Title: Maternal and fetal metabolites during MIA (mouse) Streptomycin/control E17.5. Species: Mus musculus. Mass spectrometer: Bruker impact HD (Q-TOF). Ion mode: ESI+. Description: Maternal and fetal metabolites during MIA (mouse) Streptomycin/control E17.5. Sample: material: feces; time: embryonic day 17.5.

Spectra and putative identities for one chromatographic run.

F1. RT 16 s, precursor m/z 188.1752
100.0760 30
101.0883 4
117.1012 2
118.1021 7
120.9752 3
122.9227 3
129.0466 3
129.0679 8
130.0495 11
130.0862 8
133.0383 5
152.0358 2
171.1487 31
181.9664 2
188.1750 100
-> C9H22N3O+; most likely C9H21N3O as [M+H]+. No structure assigned. Estimated probability 0.94.
Fragment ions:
188.1750: C9H22N3O+ (precursor)
171.1487: C9H19N2O+ loss of NH3
117.1012: C5H13N2O+ loss of C4H9N
100.0760: C5H10NO+ loss of C4H12N2
Chance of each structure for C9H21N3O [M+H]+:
N1-Acetylspermidine, CC(=O)NCCCNCCCCN, p=29%
other, p=71%

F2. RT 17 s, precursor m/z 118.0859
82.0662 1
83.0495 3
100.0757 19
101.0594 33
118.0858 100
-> Composition C5H12NO2+; not identified further. Estimated probability 1.00.
Fragment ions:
118.0858: C5H12NO2+ (precursor)
101.0594: C5H9O2+ loss of NH3
100.0757: C5H10NO+ loss of H2O
83.0495: C5H7O+ loss of H2O + NH3

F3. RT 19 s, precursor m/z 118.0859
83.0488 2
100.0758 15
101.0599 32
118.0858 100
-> Composition C5H12NO2+; not identified further. Estimated probability 1.00.
Fragment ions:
118.0858: C5H12NO2+ (precursor)
101.0599: C5H9O2+ loss of NH3
100.0758: C5H10NO+ loss of H2O
83.0488: C5H7O+ loss of H2O + NH3

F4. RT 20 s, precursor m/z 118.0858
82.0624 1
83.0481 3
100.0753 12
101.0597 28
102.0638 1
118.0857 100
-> Composition C5H12NO2+; not identified further. Estimated probability 1.00.
Fragment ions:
118.0857: C5H12NO2+ (precursor)
101.0597: C5H9O2+ loss of NH3
100.0753: C5H10NO+ loss of H2O
83.0481: C5H7O+ loss of H2O + NH3

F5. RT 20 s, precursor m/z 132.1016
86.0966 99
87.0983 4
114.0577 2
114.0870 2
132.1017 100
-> C6H14NO2+; most likely C6H13NO2 as [M+H]+. No structure assigned. Likely class: Carboxylic acids and derivatives. Estimated probability 0.99.
Fragment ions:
132.1017: C6H14NO2+ (precursor)
86.0966: C5H12N+ loss of CH2O2
Chance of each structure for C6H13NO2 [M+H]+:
2-(propylamino)propanoic acid, CCCNC(C)C(=O)O, p=10%
Leucine, CC(C)CC(N)C(=O)O, p=9%
other, p=81%

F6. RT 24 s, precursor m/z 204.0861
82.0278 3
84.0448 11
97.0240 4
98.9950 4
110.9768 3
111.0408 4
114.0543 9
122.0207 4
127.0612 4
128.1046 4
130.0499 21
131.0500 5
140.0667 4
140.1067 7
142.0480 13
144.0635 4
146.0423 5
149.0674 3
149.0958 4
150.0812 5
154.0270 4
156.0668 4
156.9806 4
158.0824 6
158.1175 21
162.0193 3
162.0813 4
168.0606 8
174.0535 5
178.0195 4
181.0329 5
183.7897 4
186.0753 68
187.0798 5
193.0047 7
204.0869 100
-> Composition C8H14NO5+; not identified further. Estimated probability 1.00.
Fragment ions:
204.0869: C8H14NO5+ (precursor)
186.0753: C8H12NO4+ loss of H2O
130.0499: C5H8NO3+ loss of C3H6O2
114.0543: C5H8NO2+ loss of C3H6O3
84.0448: C4H6NO+
82.0278: C4H4NO+

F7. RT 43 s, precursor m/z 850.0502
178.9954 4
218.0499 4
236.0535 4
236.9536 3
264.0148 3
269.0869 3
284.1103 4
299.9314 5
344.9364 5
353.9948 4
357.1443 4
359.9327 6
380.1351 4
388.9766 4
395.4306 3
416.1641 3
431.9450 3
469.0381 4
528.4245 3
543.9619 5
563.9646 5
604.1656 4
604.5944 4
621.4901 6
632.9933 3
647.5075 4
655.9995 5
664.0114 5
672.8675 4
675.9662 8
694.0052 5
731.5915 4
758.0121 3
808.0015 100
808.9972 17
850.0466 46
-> Not annotated.

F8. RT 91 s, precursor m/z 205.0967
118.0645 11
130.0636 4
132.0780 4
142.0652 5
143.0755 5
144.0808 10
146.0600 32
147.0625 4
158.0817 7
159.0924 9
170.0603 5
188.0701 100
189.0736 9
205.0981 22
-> [M+H]+ of Tryptophan (C11H12N2O2); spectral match. NC(Cc1c[nH]c2ccccc12)C(=O)O The spectrum does not separate it from O=C(O)CNCc1c[nH]c2ccccc12. Compound class: Indoles and derivatives.
Fragment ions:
205.0981: C11H13N2O2+ (precursor)
188.0701: C11H10NO2+ loss of NH3
170.0603: C11H8NO+ loss of H2O + NH3
146.0600: C9H8NO+ loss of C2H5NO
144.0808: C10H10N+ loss of CH3NO2
142.0652: C10H8N+ loss of CH5NO2
118.0645: C8H8N+ loss of C3H5NO2

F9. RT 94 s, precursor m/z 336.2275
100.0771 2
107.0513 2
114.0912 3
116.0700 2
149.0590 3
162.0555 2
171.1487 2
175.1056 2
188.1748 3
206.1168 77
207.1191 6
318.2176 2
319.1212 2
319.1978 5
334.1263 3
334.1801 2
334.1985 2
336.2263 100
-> C18H30N3O3+; most likely C18H29N3O3 as [M+H]+. No structure assigned. Likely class: Phenols. Estimated probability 0.96.
Fragment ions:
336.2263: C18H30N3O3+ (precursor)
206.1168: C12H16NO2+
188.1748: C9H22N3O+
114.0912: C6H12NO+
Chance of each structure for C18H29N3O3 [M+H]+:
CC(=O)NCCCCNCCCNC(=O)CCc1ccc(O)cc1 (in silico), p=22%
other, p=78%

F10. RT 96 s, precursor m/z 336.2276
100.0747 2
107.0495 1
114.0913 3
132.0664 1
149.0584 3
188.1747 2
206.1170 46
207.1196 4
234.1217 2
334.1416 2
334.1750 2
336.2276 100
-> C18H30N3O3+; most likely C18H29N3O3 as [M+H]+. No structure assigned. Likely class: Phenols. Estimated probability 0.97.
Fragment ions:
336.2276: C18H30N3O3+ (precursor)
206.1170: C12H16NO2+
188.1747: C9H22N3O+
149.0584: C9H9O2+
114.0913: C6H12NO+
Chance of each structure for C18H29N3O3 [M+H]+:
CC(=O)NCCCCNCCCNC(=O)CCc1ccc(O)cc1 (in silico), p=22%
other, p=78%

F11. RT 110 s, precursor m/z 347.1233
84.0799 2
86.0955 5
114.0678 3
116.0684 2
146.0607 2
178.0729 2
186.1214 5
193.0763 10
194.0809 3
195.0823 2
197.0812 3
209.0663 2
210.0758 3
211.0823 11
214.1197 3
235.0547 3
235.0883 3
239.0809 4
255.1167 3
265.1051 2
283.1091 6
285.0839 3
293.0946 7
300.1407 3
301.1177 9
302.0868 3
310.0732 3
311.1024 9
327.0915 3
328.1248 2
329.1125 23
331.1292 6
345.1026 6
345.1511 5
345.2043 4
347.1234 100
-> Composition C17H19N2O6+; not identified further. Estimated probability 0.94.
Fragment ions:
347.1234: C17H19N2O6+ (precursor)
329.1125: C17H17N2O5+ loss of H2O
311.1024: C17H15N2O4+ loss of 2 H2O
301.1177: C16H17N2O4+ loss of CH2O2
239.0809: C14H11N2O2+
211.0823: C10H13NO4+•
210.0758: C10H12NO4+
197.0812: C10H13O4+
193.0763: C13H9N2+
178.0729: C9H10N2O2+•
86.0955: C5H12N+
84.0799: C5H10N+
Chance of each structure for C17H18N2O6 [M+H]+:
Nifedipine, COC(=O)C1=C(C)NC(C)=C(C(=O)OC)C1c1ccccc1[N+](=O)[O-], p=10%
other, p=90%

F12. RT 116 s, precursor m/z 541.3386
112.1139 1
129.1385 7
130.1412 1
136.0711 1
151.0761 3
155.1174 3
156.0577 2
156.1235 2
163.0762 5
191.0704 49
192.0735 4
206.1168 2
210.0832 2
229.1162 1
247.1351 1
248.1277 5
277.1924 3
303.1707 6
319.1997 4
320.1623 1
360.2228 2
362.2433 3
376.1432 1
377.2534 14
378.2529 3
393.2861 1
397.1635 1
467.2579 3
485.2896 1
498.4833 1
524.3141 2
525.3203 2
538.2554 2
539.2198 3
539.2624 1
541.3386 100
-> C30H45N4O5+; most likely C30H44N4O5 as [M+H]+. No structure assigned. Estimated probability 0.93.
Fragment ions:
541.3386: C30H45N4O5+ (precursor)
378.2529: C24H32N3O+
377.2534: C20H33N4O3+
362.2433: C20H32N3O3+
319.1997: C18H27N2O3+
248.1277: C14H18NO3+
206.1168: C12H16NO2+
191.0704: C11H11O3+
155.1174: C8H15N2O+
129.1385: C7H17N2+

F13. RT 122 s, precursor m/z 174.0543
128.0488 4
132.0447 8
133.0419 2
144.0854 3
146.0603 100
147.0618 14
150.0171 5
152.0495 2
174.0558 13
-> Composition C10H8NO2+; not identified further. Estimated probability 1.00.
Fragment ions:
174.0558: C10H8NO2+ (precursor)
146.0603: C9H8NO+ loss of CO
132.0447: C8H6NO+ loss of C2H2O
128.0488: C9H6N+ loss of CH2O2
Chance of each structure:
(2-oxo-2,3-dihydro-1H-indol-3-yl)acetic acid, O=C(O)CC1C(O)=Nc2ccccc21 as [M+H-H2O]+, p=26%
N-Phenylmaleimide, O=C1C=CC(=O)N1c1ccccc1 as [M+H]+, p=4%
other, p=70%

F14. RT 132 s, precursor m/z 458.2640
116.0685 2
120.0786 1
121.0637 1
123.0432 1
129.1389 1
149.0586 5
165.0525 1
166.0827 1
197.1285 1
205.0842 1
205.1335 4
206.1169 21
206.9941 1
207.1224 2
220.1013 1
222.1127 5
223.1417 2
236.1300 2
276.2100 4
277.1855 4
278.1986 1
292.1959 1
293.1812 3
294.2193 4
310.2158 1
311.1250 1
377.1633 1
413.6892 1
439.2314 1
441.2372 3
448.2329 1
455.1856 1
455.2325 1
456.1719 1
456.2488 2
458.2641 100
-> C25H36N3O5+; most likely C25H35N3O5 as [M+H]+. No structure assigned. Likely class: Phenols. Estimated probability 0.93.
Fragment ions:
458.2641: C25H36N3O5+ (precursor)
441.2372: C25H33N2O5+ loss of NH3
222.1127: C12H16NO3+
206.1169: C12H16NO2+
205.1335: C12H17N2O+
197.1285: C10H17N2O2+
166.0827: C4H12N3O4+
149.0586: C9H9O2+
123.0432: C7H7O2+
121.0637: C8H9O+
Chance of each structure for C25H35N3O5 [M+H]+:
O=C(CCc1ccc(O)c(O)c1)NCCCCNCCCNC(=O)CCc1cccc(O)c1 (in silico), p=16%
O=C(CCc1ccc(O)c(O)c1)NCCCCNCCCNC(=O)CCc1ccc(O)cc1 (in silico), p=3%
other, p=81%

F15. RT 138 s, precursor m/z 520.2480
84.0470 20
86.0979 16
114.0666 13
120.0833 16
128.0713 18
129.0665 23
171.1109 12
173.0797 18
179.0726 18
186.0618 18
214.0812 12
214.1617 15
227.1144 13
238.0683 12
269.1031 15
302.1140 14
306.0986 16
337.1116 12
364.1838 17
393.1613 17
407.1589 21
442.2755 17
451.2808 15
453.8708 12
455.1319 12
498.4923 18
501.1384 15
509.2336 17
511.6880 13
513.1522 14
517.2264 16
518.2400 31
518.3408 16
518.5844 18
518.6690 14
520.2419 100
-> No annotation.

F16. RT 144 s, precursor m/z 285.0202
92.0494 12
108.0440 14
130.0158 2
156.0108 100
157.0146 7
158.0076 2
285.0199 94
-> C10H9ClN4O2S, seen as [M+H]+. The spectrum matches Sulfachloropyridazine, Nc1ccc(S(=O)(=O)Nc2ccc(Cl)nn2)cc1 (MSI level 2). The isomer Sulfaclozine (Nc1ccc(S(=O)(=O)Nc2cncc(Cl)n2)cc1) fits about as well. Belongs to Benzene and substituted derivatives.
Fragment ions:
285.0199: C10H10ClN4O2S+ (precursor)
156.0108: C6H6NO2S+
130.0158: C4H5ClN3+
108.0440: C6H6NO+
92.0494: C6H6N+

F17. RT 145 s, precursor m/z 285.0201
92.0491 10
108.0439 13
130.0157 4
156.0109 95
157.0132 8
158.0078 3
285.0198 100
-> Putatively Sulfachloropyridazine (C10H9ClN4O2S, [M+H]+): Nc1ccc(S(=O)(=O)Nc2ccc(Cl)nn2)cc1 Alternative with the same formula: Sulfaclozine (Nc1ccc(S(=O)(=O)Nc2cncc(Cl)n2)cc1). (Benzenoids > Benzene and substituted derivatives).
Fragment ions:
285.0198: C10H10ClN4O2S+ (precursor)
156.0109: C6H6NO2S+
130.0157: C4H5ClN3+
108.0439: C6H6NO+
92.0491: C6H6N+

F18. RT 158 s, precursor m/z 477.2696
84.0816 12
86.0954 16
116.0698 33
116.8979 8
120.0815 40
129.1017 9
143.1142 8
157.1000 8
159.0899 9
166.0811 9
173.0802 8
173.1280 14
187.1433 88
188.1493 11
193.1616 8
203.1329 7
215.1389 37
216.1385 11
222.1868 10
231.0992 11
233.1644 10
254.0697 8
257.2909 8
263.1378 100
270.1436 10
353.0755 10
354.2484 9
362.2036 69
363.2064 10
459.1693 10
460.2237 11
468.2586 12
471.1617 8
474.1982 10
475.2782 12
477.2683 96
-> C24H37N4O6+; most likely C24H36N4O6 as [M+H]+. No structure assigned. Likely class: Polypeptides. Estimated probability 0.94.
Fragment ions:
477.2683: C24H37N4O6+ (precursor)
270.1436: C12H20N3O4+
263.1378: C14H19N2O3+
233.1644: C14H21N2O+
231.0992: C12H13N3O2+•
216.1385: C14H18NO+
215.1389: C10H19N2O3+
187.1433: C9H19N2O2+
173.1280: C8H17N2O2+
173.0802: C8H13O4+
166.0811: C4H12N3O4+
157.1000: C12H13+
129.1017: C6H13N2O+
116.0698: C5H10NO2+
86.0954: C5H12N+
Chance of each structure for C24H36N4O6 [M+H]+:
CCC(C)C(NC(=O)C(N)C(C)O)C(=O)NC(Cc1ccccc1)C(=O)N1CCCC1C(=O)O (in silico), p=11%
CC(C)CC(NC(=O)C(N)C(C)O)C(=O)NC(Cc1ccccc1)C(=O)N1CCCC1C(=O)O (in silico), p=6%
other, p=83%
